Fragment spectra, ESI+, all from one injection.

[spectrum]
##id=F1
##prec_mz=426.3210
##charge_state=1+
(81.070, 132) <C6H9+>
(93.070, 143) <C7H9+>
(95.085, 132) <C7H11+>
(105.070, 152) <C8H9+>
(107.086, 142) <C8H11+>
(109.101, 82) <C8H13+>
(119.085, 117) <C9H11+>
(133.101, 141) <C10H13+>
(147.117, 101) <C11H15+>
(159.117, 76) <C12H15+>
(165.091, 160) <C10H13O2+>
(213.164, 91) <C16H21+>
(355.263, 999) <C24H35O2+ (H9NO3 lost)>
(373.273, 652) <C24H37O3+ (2 H2O + NH3 lost)>
Result: Composition C24H44NO5+; not identified further. Confidence 1.00. Retention 5.9 min.

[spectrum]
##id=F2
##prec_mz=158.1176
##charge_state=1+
(55.054, 21)
(56.050, 424) <C3H6N+>
(69.070, 225) <C5H9+ (C3H7NO2 lost)>
(70.065, 95) <C4H8N+ (C4H8O2 lost)>
(83.085, 22)
(86.096, 433) <C5H12N+ (C3H4O2 lost)>
(102.055, 225) <C4H8NO2+ (C4H8 lost)>
(112.112, 999) <C7H14N+ (CH2O2 lost)>
(130.123, 63) <C7H16NO+ (CO lost)>
(158.117, 167) <C8H16NO2+ (precursor)>
Result: Likely formula C8H15NO2 ([M+H]+, ion C8H16NO2+). Confidence 0.87. Retention 5.9 min.
Ranked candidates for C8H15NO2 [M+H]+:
- 2-(ethenylamino)-4-methylpentanoic acid, C=CNC(CC(C)C)C(=O)O, p=0.13
- 2-methyl-4-(2-methylpropyl)-1,3-oxazolidin-5-one, CC(C)CC1NC(C)OC1=O, p=0.04
- not listed, p=0.83

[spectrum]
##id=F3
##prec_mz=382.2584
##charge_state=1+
(60.081, 249) <C3H10N+>
(67.054, 155) <C5H7+>
(79.054, 96) <C6H7+>
(81.070, 140) <C6H9+>
(85.028, 855) <C4H5O2+>
(91.054, 103) <C7H7+>
(93.070, 73) <C7H9+>
(95.086, 116) <C7H11+>
(105.070, 102) <C8H9+>
(119.085, 150) <C9H11+>
(144.102, 87) <C7H14NO2+>
(161.132, 97) <C12H17+>
(232.118, 539) <C10H18NO5+>
(382.258, 999) <C21H36NO5+ (precursor)>
Result: CAR 14:3;O, C21H35NO5, [M+H]+; acylcarnitine by its class-specific fragments. Only the carbons, unsaturation and extra oxygens of the chain are known. Retention 5.9 min.

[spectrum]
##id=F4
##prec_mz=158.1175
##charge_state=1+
(56.050, 467) <C3H6N+>
(69.070, 205) <C5H9+ (C3H7NO2 lost)>
(70.065, 93) <C4H8N+ (C4H8O2 lost)>
(83.085, 27)
(86.096, 428) <C5H12N+ (C3H4O2 lost)>
(102.055, 249) <C4H8NO2+ (C4H8 lost)>
(112.112, 999) <C7H14N+ (CH2O2 lost)>
(130.123, 72) <C7H16NO+ (CO lost)>
(158.117, 161) <C8H16NO2+ (precursor)>
Result: Likely formula C8H15NO2 ([M+H]+, ion C8H16NO2+). Confidence 0.87. Retention 5.8 min.
Ranked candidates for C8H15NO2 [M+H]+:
- 2-(ethenylamino)-4-methylpentanoic acid, C=CNC(CC(C)C)C(=O)O, p=0.13
- 2-methyl-4-(2-methylpropyl)-1,3-oxazolidin-5-one, CC(C)CC1NC(C)OC1=O, p=0.04
- not listed, p=0.83

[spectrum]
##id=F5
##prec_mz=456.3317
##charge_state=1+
(60.081, 197) <C3H10N+>
(67.054, 89) <C5H7+>
(69.070, 59) <C5H9+>
(79.054, 60) <C6H7+>
(81.070, 96) <C6H9+>
(85.028, 974) <C4H5O2+>
(93.070, 86) <C7H9+>
(95.085, 69) <C7H11+>
(107.086, 54) <C8H11+>
(121.101, 89) <C9H13+>
(135.117, 71) <C10H15+>
(144.102, 48) <C7H14NO2+>
(277.215, 57) <C18H29O2+>
(456.331, 999) <C25H46NO6+ (precursor)>
Result: CAR 18:2;O2, C25H45NO6, [M+H]+; acylcarnitine by its class-specific fragments. Retention 6.0 min.

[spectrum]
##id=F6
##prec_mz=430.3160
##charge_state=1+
(57.034, 38)
(60.081, 156) <C3H10N+>
(67.054, 51) <C5H7+>
(69.070, 58) <C5H9+>
(81.070, 65) <C6H9+>
(83.085, 42) <C6H11+>
(85.028, 999) <C4H5O2+>
(93.070, 37)
(95.085, 78) <C7H11+>
(109.101, 44) <C8H13+>
(121.101, 57) <C9H13+>
(144.102, 41) <C7H14NO2+>
(287.221, 72) <C16H31O4+>
(430.315, 956) <C23H44NO6+ (precursor)>
Result: Level 3: CAR 16:1;O2 | C23H43NO6 | [M+H]+. Retention 5.8 min.

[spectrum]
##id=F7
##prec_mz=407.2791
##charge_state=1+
(81.070, 145) <C6H9+>
(95.085, 129) <C7H11+>
(105.070, 137) <C8H9+>
(145.101, 181) <C11H13+>
(157.101, 120) <C12H13+>
(159.117, 125) <C12H15+>
(197.132, 196) <C15H17+>
(213.163, 174) <C16H21+>
(243.138, 351)
(307.241, 302) <C23H31+>
(335.236, 213) <C24H31O+ (H8O4 lost)>
(353.247, 999) <C24H33O2+ (3 H2O lost)>
(371.257, 361) <C24H35O3+ (2 H2O lost)>
(389.268, 248) <C24H37O4+ (H2O lost)>
Result: Putatively 3-alpha-7-beta-12-keto (C24H38O5, [M+H]+): CC(CCC(=O)O)C1CCC2C3C(O)CC4CC(O)CCC4(C)C3CC(=O)C12C. Retention 5.8 min.

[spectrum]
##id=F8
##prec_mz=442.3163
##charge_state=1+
(60.081, 125) <C3H10N+>
(81.070, 173) <C6H9+>
(85.028, 622) <C4H5O2+>
(93.070, 168) <C7H9+>
(95.085, 143) <C7H11+>
(105.070, 116) <C8H9+>
(107.085, 136) <C8H11+>
(119.086, 148) <C9H11+>
(121.101, 113) <C9H13+>
(133.101, 114) <C10H13+>
(213.164, 120) <C16H21+>
(371.257, 999) <C24H35O3+ (H9NO3 lost)>
(389.267, 474) <C24H37O4+ (2 H2O + NH3 lost)>
(442.316, 643) <C24H44NO6+ (precursor)>
Result: [M+H]+ of CAR 17:2;O2, C24H43NO6 (rule-based lipid annotation). Retention 5.8 min.

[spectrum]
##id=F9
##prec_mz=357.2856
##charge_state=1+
(57.070, 101) <C4H9+>
(60.056, 82)
(70.065, 443) <C4H8N+>
(72.081, 60) <C4H10N+>
(81.070, 73) <C6H9+>
(95.085, 72) <C7H11+>
(112.087, 142) <C5H10N3+>
(115.086, 72) <C5H11N2O+>
(116.070, 205) <C5H10NO2+>
(158.092, 244) <C6H12N3O2+>
(175.119, 147) <C6H15N4O2+>
(298.236, 92)
(340.260, 59) <C18H34N3O3+ (NH3 lost)>
(357.285, 999) <C18H37N4O3+ (precursor)>
Result: Arg-C12:0, C18H36N4O3, [M+H]+, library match (level 2). SMILES CCCCCCCCCCCC(=O)NC(CCCN=C(N)N)C(=O)O Branching and double-bond position are not determined by this spectrum. Retention 5.9 min.

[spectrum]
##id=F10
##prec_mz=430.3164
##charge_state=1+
(55.054, 72) <C4H7+>
(60.081, 181) <C3H10N+>
(67.054, 90) <C5H7+>
(69.070, 84) <C5H9+>
(79.054, 61) <C6H7+>
(81.070, 87) <C6H9+>
(83.085, 64) <C6H11+>
(85.028, 999) <C4H5O2+>
(93.070, 129) <C7H9+>
(95.085, 92) <C7H11+>
(105.070, 68) <C8H9+>
(110.071, 82)
(121.101, 82) <C9H13+>
(430.315, 939) <C23H44NO6+ (precursor)>
Result: acylcarnitine; CAR 16:1;O2; C23H43NO6; [M+H]+. Retention 6.0 min.

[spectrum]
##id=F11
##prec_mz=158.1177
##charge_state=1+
(55.054, 25)
(56.050, 441) <C3H6N+>
(57.070, 89) <C4H9+>
(69.070, 240) <C5H9+ (C3H7NO2 lost)>
(70.065, 90) <C4H8N+ (C4H8O2 lost)>
(83.085, 22)
(86.096, 477) <C5H12N+ (C3H4O2 lost)>
(102.055, 232) <C4H8NO2+ (C4H8 lost)>
(102.091, 183) <C5H12NO+ (C3H4O lost)>
(112.112, 999) <C7H14N+ (CH2O2 lost)>
(130.122, 80) <C7H16NO+ (CO lost)>
(158.117, 179) <C8H16NO2+ (precursor)>
Result: Likely formula C8H15NO2 ([M+H]+, ion C8H16NO2+). Confidence 0.87. Retention 6.0 min.
Ranked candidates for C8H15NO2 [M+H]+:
- 2-(ethenylamino)-4-methylpentanoic acid, C=CNC(CC(C)C)C(=O)O, p=0.13
- 2-methyl-4-(2-methylpropyl)-1,3-oxazolidin-5-one, CC(C)CC1NC(C)OC1=O, p=0.04
- not listed, p=0.83

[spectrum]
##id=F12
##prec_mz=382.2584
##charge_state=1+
(60.081, 241) <C3H10N+>
(67.054, 107) <C5H7+>
(79.054, 79) <C6H7+>
(81.070, 175) <C6H9+>
(85.028, 920) <C4H5O2+>
(91.054, 104) <C7H7+>
(93.070, 94) <C7H9+>
(95.086, 125) <C7H11+>
(105.070, 95) <C8H9+>
(119.085, 104) <C9H11+>
(144.101, 75) <C7H14NO2+>
(161.132, 112) <C12H17+>
(232.118, 546) <C10H18NO5+>
(382.258, 999) <C21H36NO5+ (precursor)>
Result: Lipid: CAR 14:3;O (C21H35NO5, [M+H]+). Retention 5.9 min.

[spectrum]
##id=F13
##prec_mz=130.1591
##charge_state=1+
(57.070, 71) <C4H9+ (C4H11N lost)>
(67.054, 13)
(74.024, 85)
(74.096, 70) <C4H12N+ (C4H8 lost)>
(77.999, 20)
(84.044, 40)
(84.081, 75)
(85.065, 17)
(86.096, 23)
(87.004, 133)
(88.112, 607) <C5H14N+ (C3H6 lost)>
(113.964, 24)
(130.159, 999) <C8H20N+ (precursor)>
Result: Composition C8H20N+; not identified further. Likely class: Organonitrogen compounds. Confidence 1.00. Retention 6.0 min.

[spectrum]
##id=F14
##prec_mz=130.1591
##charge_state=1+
(57.070, 69) <C4H9+ (C4H11N lost)>
(67.054, 16)
(74.024, 78)
(74.096, 73) <C4H12N+ (C4H8 lost)>
(77.999, 12)
(84.044, 34)
(84.081, 89)
(85.065, 19)
(86.096, 27) <C5H12N+ (C3H8 lost)>
(87.004, 113)
(88.112, 585) <C5H14N+ (C3H6 lost)>
(102.091, 14)
(113.964, 15)
(130.159, 999) <C8H20N+ (precursor)>
Result: Composition C8H20N+; not identified further. Likely class: Organonitrogen compounds. Confidence 1.00. Retention 5.8 min.

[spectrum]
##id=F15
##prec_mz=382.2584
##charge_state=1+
(60.081, 262) <C3H10N+>
(67.054, 138) <C5H7+>
(79.054, 90) <C6H7+>
(81.070, 159) <C6H9+>
(85.028, 883) <C4H5O2+>
(91.054, 113) <C7H7+>
(93.070, 119) <C7H9+>
(95.086, 166) <C7H11+>
(105.070, 82) <C8H9+>
(119.085, 85) <C9H11+>
(144.102, 86) <C7H14NO2+>
(161.132, 86) <C12H17+>
(232.118, 558) <C10H18NO5+>
(382.258, 999) <C21H36NO5+ (precursor)>
Result: Level 3: CAR 14:3;O | C21H35NO5 | [M+H]+. Retention 6.0 min.

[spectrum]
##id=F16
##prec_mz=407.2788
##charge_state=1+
(67.054, 133)
(81.070, 175) <C6H9+>
(95.085, 192) <C7H11+>
(145.101, 161) <C11H13+>
(147.117, 136) <C11H15+>
(157.101, 160) <C12H13+>
(197.132, 155) <C15H17+>
(213.164, 160) <C16H21+>
(243.137, 260)
(307.242, 264) <C23H31+>
(335.237, 207) <C24H31O+ (H8O4 lost)>
(353.247, 999) <C24H33O2+ (3 H2O lost)>
(371.258, 326) <C24H35O3+ (2 H2O lost)>
(389.267, 219) <C24H37O4+ (H2O lost)>
Result: Tentative: 3-alpha-7-beta-12-keto (C24H38O5, [M+H]+), CC(CCC(=O)O)C1CCC2C3C(O)CC4CC(O)CCC4(C)C3CC(=O)C12C, or a close isomer. Retention 5.9 min.

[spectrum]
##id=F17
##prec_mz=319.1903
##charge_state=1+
(55.054, 220) <C4H7+>
(93.070, 161) <C7H9+>
(107.085, 183) <C8H11+>
(135.080, 158) <C9H11O+>
(137.096, 145) <C9H13O+>
(149.096, 213) <C10H13O+>
(163.075, 170) <C10H11O2+>
(165.091, 999) <C10H13O2+>
(177.091, 260) <C11H13O2+>
(189.091, 193) <C12H13O2+>
(203.106, 570) <C13H15O2+>
(283.169, 177) <C19H23O2+ (2 H2O lost)>
(301.180, 309) <C19H25O3+ (H2O lost)>
(319.190, 617) <C19H27O4+ (precursor)>
Result: Composition C19H27O4+; not identified further. Confidence 1.00. Retention 5.8 min.

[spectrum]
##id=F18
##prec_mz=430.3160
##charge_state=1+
(60.081, 183) <C3H10N+>
(67.054, 97) <C5H7+>
(69.070, 83) <C5H9+>
(79.054, 83) <C6H7+>
(81.070, 103) <C6H9+>
(85.028, 866) <C4H5O2+>
(93.070, 72) <C7H9+>
(95.085, 125) <C7H11+>
(105.070, 74) <C8H9+>
(109.101, 77) <C8H13+>
(121.101, 101) <C9H13+>
(133.065, 89) <C9H9O+>
(287.222, 77) <C16H31O4+>
(430.315, 999) <C23H44NO6+ (precursor)>
Result: Fragments are those of a acylcarnitine. Mass fits CAR 16:1;O2, C23H43NO6, as [M+H]+. Retention 5.9 min.

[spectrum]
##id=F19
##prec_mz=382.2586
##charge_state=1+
(60.081, 268) <C3H10N+>
(67.054, 118) <C5H7+>
(79.054, 93) <C6H7+>
(81.070, 172) <C6H9+>
(85.028, 857) <C4H5O2+>
(91.054, 116) <C7H7+>
(93.070, 106) <C7H9+>
(95.085, 108) <C7H11+>
(105.070, 77) <C8H9+>
(119.086, 102) <C9H11+>
(144.102, 84) <C7H14NO2+>
(161.132, 104) <C12H17+>
(232.118, 484) <C10H18NO5+>
(382.258, 999) <C21H36NO5+ (precursor)>
Result: [M+H]+ of CAR 14:3;O, C21H35NO5 (rule-based lipid annotation). Retention 5.8 min.

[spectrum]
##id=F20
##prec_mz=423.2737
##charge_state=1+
(81.070, 169) <C6H9+>
(93.070, 249) <C7H9+>
(95.085, 271) <C7H11+>
(105.070, 145) <C8H9+>
(107.085, 164) <C8H11+>
(119.085, 107) <C9H11+>
(121.101, 105) <C9H13+>
(130.065, 145)
(133.101, 114) <C10H13+>
(135.117, 103) <C10H15+>
(145.101, 138) <C11H13+>
(341.247, 180) <C23H33O2+ (CH6O4 lost)>
(405.263, 999) <C24H37O5+ (H2O lost)>
(423.273, 151) <C24H39O6+ (precursor)>
Result: Likely formula C24H38O6 ([M+H]+, ion C24H39O6+). Confidence 0.79. Retention 5.9 min.

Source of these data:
Organism: Mus musculus
Instrument: Q Exactive
Study: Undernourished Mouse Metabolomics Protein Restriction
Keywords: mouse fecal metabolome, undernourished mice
